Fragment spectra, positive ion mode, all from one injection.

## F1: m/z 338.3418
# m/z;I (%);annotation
57.0702;10.1;C4H9+
60.0811;4.1;
69.0701;13.9;C5H9+
71.0857;5.3;C5H11+
81.0699;11.2;C6H9+
83.0858;19.2;C6H11+
86.0604;3.7;C4H8NO+
95.0856;16.9;C7H11+
97.1014;19.3;C7H13+
100.0759;9.1;C5H10NO+
109.1015;6.1;C8H13+
111.0805;4.4;C7H11O+
111.1170;16.6;C8H15+
114.0915;12.3;C6H12NO+
121.1009;5.9;C9H13+
123.1171;6.0;C9H15+
125.0965;2.8;C8H13O+
125.1323;3.5;C9H17+
128.1074;2.7;C7H14NO+
135.1168;9.8;C10H15+
137.1322;3.3;C10H17+
139.1118;3.2;C9H15O+ (loss of C13H29N)
142.1226;4.1;C8H16NO+ (loss of C14H28)
149.1322;6.0;C11H17+ (loss of C11H27NO)
153.1266;2.5;C10H17O+ (loss of C12H27N)
156.1382;4.2;C9H18NO+ (loss of C13H26)
163.1483;5.8;C12H19+ (loss of C10H25NO)
198.1851;4.8;C12H24NO+ (loss of C10H20)
245.0899;2.2;
303.3042;30.8;C22H39+ (loss of H2O + NH3)
321.3148;32.7;C22H41O+ (loss of NH3)
338.3414;100.0;precursor
Assignment: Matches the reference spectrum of FA 22:1 amide: C22H43NO, ion [M+H]+. Double-bond position and branching are not determined. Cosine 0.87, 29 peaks.

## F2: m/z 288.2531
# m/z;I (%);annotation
88.0758;50.2;C4H10NO+
106.0864;100.0;C4H12NO2+ (loss of C12H22O)
227.2009;22.4;C14H27O2+ (loss of C2H7NO)
288.2536;26.0;precursor
Assignment: [M+H]+ of C16H33NO3: Lauryl diethanolamide, CCCCCCCCCCCC(=O)N(CCO)CCO, or an isomer much like it. Likely class: Fatty Acyls.
Candidates for C16H33NO3 [M+H]+, with the chance of each: 16% Lauryl diethanolamide, CCCCCCCCCCCC(=O)N(CCO)CCO | 84% none of these

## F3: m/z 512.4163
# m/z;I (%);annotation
89.0598;71.0;C4H9O2+
133.0860;100.0;C6H13O3+
164.9543;5.7;
177.1120;34.2;C8H17O4+
204.1380;4.9;C13H18NO+
239.1497;7.5;C10H23O6+
256.2644;9.9;C16H34NO+
278.2562;5.1;
283.2625;5.9;
302.0367;5.2;
327.2016;73.1;C14H31O8+ (loss of C12H27N)
403.4151;5.7;
Assignment: Ion C26H58NO8+, likely [M+NH4]+ of C26H54O8; structure open.
Candidates for C26H54O8 [M+NH4]+, with the chance of each: 30% Dodecylheptaglycol, CCCCCCCCCCCCOCCOCCOCCOCCOCCOCCOCCO | 5% CCCCCCCCCCC(C)OCCOCCOCCOCCOCCOCCOCCO (in silico) | 65% none of these

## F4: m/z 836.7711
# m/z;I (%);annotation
58.0439;7.5;
59.0497;9.0;C3H7O+
71.0857;16.0;C5H11+
81.0698;13.2;C6H9+
95.0856;13.2;C7H11+
97.1012;10.1;C7H13+
171.7956;8.5;
239.2381;10.1;C16H31O+
308.3257;9.2;
313.2745;12.3;C19H37O3+
509.4073;10.1;C30H55NO5+•
537.4882;19.6;C34H65O4+
549.4849;43.1;
551.5051;38.9;C35H67O4+
563.5027;100.0;C36H67O4+
565.5205;64.5;C36H69O4+
577.5168;17.1;
788.9241;10.1;
Assignment: [M+NH4]+ of TG 49:1, C52H98O6 (rule-based lipid annotation). Only the total of carbons and double bonds is known.

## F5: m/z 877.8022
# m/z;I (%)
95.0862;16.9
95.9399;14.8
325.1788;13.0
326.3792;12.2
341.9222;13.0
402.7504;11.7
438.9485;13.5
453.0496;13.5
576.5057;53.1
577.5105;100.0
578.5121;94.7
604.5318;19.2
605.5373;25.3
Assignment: Unassigned.

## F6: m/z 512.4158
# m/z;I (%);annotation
89.0597;79.4;C4H9O2+
133.0859;100.0;C6H13O3+
177.1122;33.5;C8H17O4+
227.9356;5.1;
247.2654;5.1;
256.2652;11.1;
327.2011;73.0;C14H31O8+ (loss of C12H27N)
460.1698;7.0;
Assignment: Ion C26H58NO8+, likely [M+NH4]+ of C26H54O8; structure open.
Candidates for C26H54O8 [M+NH4]+, with the chance of each: 30% Dodecylheptaglycol, CCCCCCCCCCCCOCCOCCOCCOCCOCCOCCOCCO | 5% CCCCCCCCCCC(C)OCCOCCOCCOCCOCCOCCOCCO (in silico) | 65% none of these

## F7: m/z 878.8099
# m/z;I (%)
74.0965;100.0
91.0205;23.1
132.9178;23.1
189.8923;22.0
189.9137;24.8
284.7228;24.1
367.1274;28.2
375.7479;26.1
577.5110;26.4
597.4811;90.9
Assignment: No annotation.

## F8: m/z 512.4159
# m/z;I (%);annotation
80.9529;4.6;
84.0412;4.7;
89.0599;67.2;C4H9O2+
133.0860;100.0;C6H13O3+
177.1125;40.6;C8H17O4+
256.2629;20.0;C16H34NO+
283.2632;22.8;
327.2006;81.8;C14H31O8+ (loss of C12H27N)
342.3716;5.1;
Assignment: Ion C26H58NO8+, likely [M+NH4]+ of C26H54O8; structure open.
Candidates for C26H54O8 [M+NH4]+, with the chance of each: 30% Dodecylheptaglycol, CCCCCCCCCCCCOCCOCCOCCOCCOCCOCCOCCO | 5% CCCCCCCCCCC(C)OCCOCCOCCOCCOCCOCCOCCO (in silico) | 65% none of these

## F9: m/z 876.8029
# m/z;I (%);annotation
81.0699;5.6;C6H9+
83.0855;4.2;C6H11+
95.0857;6.2;C7H11+
109.1013;5.3;C8H13+
265.2524;8.2;C18H33O+
549.4886;4.8;C35H65O4+
577.5195;100.0;C37H69O4+
578.5223;4.6;
603.5352;43.8;C39H71O4+
Assignment: Level 3: TG 52:2 | C55H102O6 | [M+NH4]+.

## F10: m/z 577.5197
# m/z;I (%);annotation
57.0703;8.2;C4H9+
69.0699;7.0;C5H9+
71.0859;6.2;C5H11+
81.0698;12.5;C6H9+
83.0857;10.0;C6H11+
95.0855;10.4;C7H11+
97.1016;10.3;C7H13+
109.1015;11.9;C8H13+
123.1172;6.4;C9H15+
149.1334;6.5;C11H17+
247.7491;6.1;
265.2549;10.3;
346.1394;6.1;
577.5199;100.0;precursor
Assignment: The ion is C37H69O4+. Likely class: Glycerolipids.

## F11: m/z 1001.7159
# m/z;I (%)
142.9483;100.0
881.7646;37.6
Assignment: Not annotated.

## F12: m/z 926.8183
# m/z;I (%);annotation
67.0544;10.2;C5H7+
81.0699;17.1;C6H9+
88.0189;10.0;
93.0697;18.5;C7H9+
95.0857;15.3;C7H11+
97.1013;11.0;C7H13+
106.0009;9.2;
116.0354;10.6;
121.1013;19.7;C9H13+
123.1172;13.6;C9H15+
131.0858;15.9;C10H11+
132.0622;10.9;
135.1172;15.3;C10H15+
203.1800;23.5;C15H23+
265.2522;15.9;C18H33O+
271.2417;15.9;C20H31+
339.2888;44.1;C21H39O3+
542.4452;12.1;
603.5341;100.0;C39H71O4+
605.5504;81.2;C39H73O4+
625.5247;36.3;
627.5366;88.0;C41H71O4+
628.5198;10.1;
Assignment: [M+NH4]+ of TG 56:5, C59H104O6 (rule-based lipid annotation).

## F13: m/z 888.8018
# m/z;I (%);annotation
81.0703;18.0;C6H9+
109.1009;20.6;C8H13+
563.5049;24.1;C36H67O4+
565.5214;24.8;C36H69O4+
577.5215;44.6;C37H69O4+
589.5195;100.0;C38H69O4+
591.5347;27.0;C38H71O4+
603.5341;38.6;C39H71O4+
615.5293;30.1;
617.5516;29.2;C40H73O4+
670.1212;22.3;
845.2237;23.4;
Assignment: Level 3: TG 53:3 | C56H102O6 | [M+NH4]+.

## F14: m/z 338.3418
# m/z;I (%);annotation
55.0544;2.9;C4H7+
57.0702;12.9;C4H9+
67.0545;4.3;C5H7+
69.0701;15.8;C5H9+
71.0856;10.3;C5H11+
81.0700;16.5;C6H9+
83.0857;24.3;C6H11+
85.1010;2.4;C6H13+
95.0854;13.1;C7H11+
97.0644;2.9;C6H9O+
97.1012;27.5;C7H13+
109.1014;6.2;C8H13+
111.0807;4.6;C7H11O+
111.1170;11.9;C8H15+
114.0915;6.1;C6H12NO+
115.1521;2.4;
121.1012;5.1;C9H13+
123.1169;3.5;C9H15+
125.0970;3.1;C8H13O+
125.1329;4.3;C9H17+
126.8683;2.5;
128.1068;4.0;C7H14NO+
135.1170;11.7;C10H15+
137.1328;3.3;C10H17+
139.1122;2.6;C9H15O+ (loss of C13H29N)
149.1328;10.9;C11H17+ (loss of C11H27NO)
153.1274;2.8;C10H17O+ (loss of C12H27N)
163.1477;4.3;C12H19+ (loss of C10H25NO)
170.1548;3.9;C10H20NO+ (loss of C12H24)
177.1639;3.7;C13H21+ (loss of C9H23NO)
191.1792;3.1;
215.1759;2.5;
233.2493;2.5;
303.3040;27.9;C22H39+ (loss of H2O + NH3)
321.3148;34.3;C22H41O+ (loss of NH3)
338.3415;100.0;precursor
Assignment: Ion C22H44NO+, likely [M+H]+ of C22H43NO; structure open.

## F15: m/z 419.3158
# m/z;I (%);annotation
57.0703;28.6;C4H9+
71.0857;85.9;C5H11+
85.1013;43.0;C6H13+
149.0235;100.0;C8H5O3+
167.0348;4.3;C8H7O4+
207.0983;6.4;
283.1503;5.9;
Assignment: Formula only (level 4): ion C26H43O4+; adduct uncertain.

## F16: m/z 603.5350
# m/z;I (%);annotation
55.0546;3.5;C4H7+
57.0702;3.6;C4H9+
69.0699;16.6;C5H9+
81.0702;19.4;C6H9+
83.0856;19.9;C6H11+
93.0702;4.8;C7H9+
95.0855;21.7;C7H11+
97.1011;13.4;C7H13+
97.1075;3.1;
107.0857;3.3;C8H11+
109.1016;8.4;C8H13+
111.1172;7.2;C8H15+
121.1012;7.9;C9H13+
135.1169;15.2;C10H15+
149.1326;4.1;C11H17+
265.2527;15.3;C18H33O+
491.9483;3.7;
603.5342;100.0;precursor
Assignment: The ion is C39H71O4+.

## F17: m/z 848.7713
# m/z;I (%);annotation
109.1012;13.3;C8H13+
534.9686;16.4;
549.4848;96.6;
551.5034;20.2;C35H67O4+
553.7043;16.7;
575.5049;100.0;C37H67O4+
577.5120;74.2;
579.5372;20.4;C37H71O4+
653.2656;17.7;
768.1206;16.6;
Assignment: Level 3: TG 50:2 | C53H98O6 | [M+NH4]+.

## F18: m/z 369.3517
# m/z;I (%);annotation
81.0700;9.6;C6H9+
83.0855;6.2;C6H11+
85.1012;2.2;C6H13+
95.0857;10.3;C7H11+
97.1012;4.7;C7H13+
107.0854;4.6;C8H11+
109.1012;13.0;C8H13+
111.1168;5.1;C8H15+
121.1011;6.3;C9H13+
123.1168;6.6;C9H15+
128.1432;5.0;
133.1015;2.3;C10H13+
135.1170;16.1;C10H15+
147.1167;16.3;C11H15+
149.1326;12.6;C11H17+
161.1326;29.2;C12H17+
163.1482;5.0;C12H19+
175.1480;13.0;C13H19+ (loss of C14H26)
179.1798;4.0;C13H23+ (loss of C14H22)
189.1640;9.6;C14H21+ (loss of C13H24)
193.1951;2.2;C14H25+ (loss of C13H20)
201.1641;4.0;C15H21+ (loss of C12H24)
203.1791;7.8;C15H23+ (loss of C12H22)
205.1946;2.3;C15H25+ (loss of C12H20)
213.1961;4.3;
215.1789;7.9;C16H23+ (loss of C11H22)
217.1953;5.7;C16H25+ (loss of C11H20)
219.2101;4.1;C16H27+ (loss of C11H18)
229.1949;5.8;C17H25+ (loss of C10H20)
233.2260;6.1;C17H29+ (loss of C10H16)
243.2112;8.4;C18H27+ (loss of C9H18)
257.2261;2.3;C19H29+ (loss of C8H16)
259.2419;8.3;C19H31+ (loss of C8H14)
273.2566;2.2;
287.2732;6.9;C21H35+ (loss of C6H10)
369.3513;100.0;precursor
Assignment: The ion is C27H45+.

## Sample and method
Species: Homo sapiens
Instrument: Thermo Q Exactive Orbitrap
Preparation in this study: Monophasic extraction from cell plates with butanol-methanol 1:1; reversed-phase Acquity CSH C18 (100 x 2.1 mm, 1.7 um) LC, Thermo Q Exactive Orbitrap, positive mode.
Material: prostate cancer cells
Genotype: THEM6 knockout 2 (CRISPR)
Extract: butanol-methanol 1:1
Strain: 22Rv1
Sample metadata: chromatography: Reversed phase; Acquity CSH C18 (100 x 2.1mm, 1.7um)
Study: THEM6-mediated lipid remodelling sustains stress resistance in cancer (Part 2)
